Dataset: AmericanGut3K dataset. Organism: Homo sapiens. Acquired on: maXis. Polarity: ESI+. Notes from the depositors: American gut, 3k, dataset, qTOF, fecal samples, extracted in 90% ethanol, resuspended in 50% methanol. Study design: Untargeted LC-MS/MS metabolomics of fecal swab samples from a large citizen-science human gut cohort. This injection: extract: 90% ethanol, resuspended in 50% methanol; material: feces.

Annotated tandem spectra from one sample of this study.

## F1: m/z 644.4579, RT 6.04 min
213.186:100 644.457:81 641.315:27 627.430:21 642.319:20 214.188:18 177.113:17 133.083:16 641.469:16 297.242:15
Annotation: Ion C31H66NO12+, likely [M+NH4]+ of C31H62O12; structure open. Likely class: Fatty Acyls.
Structure candidates for C31H62O12 [M+NH4]+, most likely first: CCCCCCCCCCC(=O)OCCOCCOCCOCCOCCOCCOCCOCCOCCOCCO (in silico): 0.19; not listed: 0.81
Peaks: 644.457 = C31H66NO12+ (precursor); 627.430 = C31H63O12+; 297.242 = C18H33O3+; 213.186 = C13H25O2+

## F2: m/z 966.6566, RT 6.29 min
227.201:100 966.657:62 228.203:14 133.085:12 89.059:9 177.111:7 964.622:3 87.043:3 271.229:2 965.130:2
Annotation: Ion C46H96NO19+, likely [M+NH4]+ of C46H92O19; structure open.
Structure candidates for C46H92O19 [M+NH4]+, most likely first: CCCCCCCCCCCC(=O)OCCOCCOCCOCCOCCOCCOCCOCCOCCOCCOCCOCCOCCOCCOCCOCCOCCO (in silico): 0.19; not listed: 0.81
Peaks: 966.657 = C46H96NO19+ (precursor); 227.201 = C14H27O2+; 133.085 = C6H13O3+; 89.059 = C4H9O2+

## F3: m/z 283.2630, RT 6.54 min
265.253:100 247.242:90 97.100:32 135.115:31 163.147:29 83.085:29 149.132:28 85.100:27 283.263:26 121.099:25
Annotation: Composition C18H35O2+; not identified further.
Peaks: 283.263 = C18H35O2+ (precursor); 265.253 = C18H33O+; 247.242 = C18H31+; 149.132 = C11H17+; 97.100 = C7H13+; 85.100 = C6H13+; 83.085 = C6H11+

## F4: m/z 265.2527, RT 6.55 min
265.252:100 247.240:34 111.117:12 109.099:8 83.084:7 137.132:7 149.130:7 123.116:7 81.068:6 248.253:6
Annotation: Composition C18H33O+; not identified further.
Peaks: 265.252 = C18H33O+ (precursor); 247.240 = C18H31+; 137.132 = C10H17+; 123.116 = C9H15+; 111.117 = C8H15+

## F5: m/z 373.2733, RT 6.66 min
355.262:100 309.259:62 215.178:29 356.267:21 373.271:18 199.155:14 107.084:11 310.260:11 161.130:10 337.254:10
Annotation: Composition C24H37O3+; not identified further.
Peaks: 373.271 = C24H37O3+ (precursor); 355.262 = C24H35O2+; 309.259 = C23H33+; 215.178 = C16H23+; 107.084 = C8H11+

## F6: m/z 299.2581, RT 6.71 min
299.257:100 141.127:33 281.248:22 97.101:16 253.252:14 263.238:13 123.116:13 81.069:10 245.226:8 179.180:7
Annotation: Composition C18H35O3+; not identified further.
Peaks: 299.257 = C18H35O3+ (precursor); 281.248 = C18H33O2+; 263.238 = C18H31O+; 253.252 = C17H33O+; 245.226 = C18H29+; 179.180 = C13H23+; 141.127 = C9H17O+; 123.116 = C9H15+; 97.101 = C7H13+

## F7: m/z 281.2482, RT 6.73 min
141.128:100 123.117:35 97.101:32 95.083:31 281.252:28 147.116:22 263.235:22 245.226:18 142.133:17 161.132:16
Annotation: Composition C18H33O2+; not identified further. May be an in-source fragment of F6.
Peaks: 263.235 = C18H31O+; 245.226 = C18H29+; 147.116 = C11H15+; 141.128 = C9H17O+; 123.117 = C9H15+; 97.101 = C7H13+

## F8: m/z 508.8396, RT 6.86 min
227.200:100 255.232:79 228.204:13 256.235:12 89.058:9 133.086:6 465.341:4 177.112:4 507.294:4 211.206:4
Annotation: Unknown.

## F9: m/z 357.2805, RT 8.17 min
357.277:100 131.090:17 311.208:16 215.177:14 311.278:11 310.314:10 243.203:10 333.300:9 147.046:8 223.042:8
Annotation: Unassigned.

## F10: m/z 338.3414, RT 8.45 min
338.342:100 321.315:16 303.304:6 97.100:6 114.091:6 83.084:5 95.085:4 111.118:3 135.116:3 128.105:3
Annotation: Ion C22H44NO+, likely [M+H]+ of C22H43NO; structure open. Likely class: Fatty Acyls.
Peaks: 338.342 = C22H44NO+ (precursor); 321.315 = C22H41O+; 303.304 = C22H39+; 135.116 = C10H15+; 114.091 = C6H12NO+; 97.100 = C7H13+; 95.085 = C7H11+

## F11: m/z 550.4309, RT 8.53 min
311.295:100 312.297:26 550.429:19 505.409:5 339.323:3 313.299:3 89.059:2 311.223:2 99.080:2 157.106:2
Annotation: Composition C29H60NO8+; not identified further. Another ion of the same compound would help confirm this.
Peaks: 550.429 = C29H60NO8+ (precursor); 505.409 = C28H57O7+; 311.295 = C20H39O2+

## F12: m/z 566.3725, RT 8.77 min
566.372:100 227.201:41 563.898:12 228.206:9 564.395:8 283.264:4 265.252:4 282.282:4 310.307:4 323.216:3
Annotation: No confident match or formula.

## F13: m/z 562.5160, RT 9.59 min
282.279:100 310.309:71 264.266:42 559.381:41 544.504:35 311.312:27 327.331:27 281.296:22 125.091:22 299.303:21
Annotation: Fragments are those of a ceramide. Mass fits Cer 18:1;O2/18:2, C36H67NO3, as [M+H]+.
Peaks: 310.309 = C20H40NO+; 282.279 = C18H36NO+
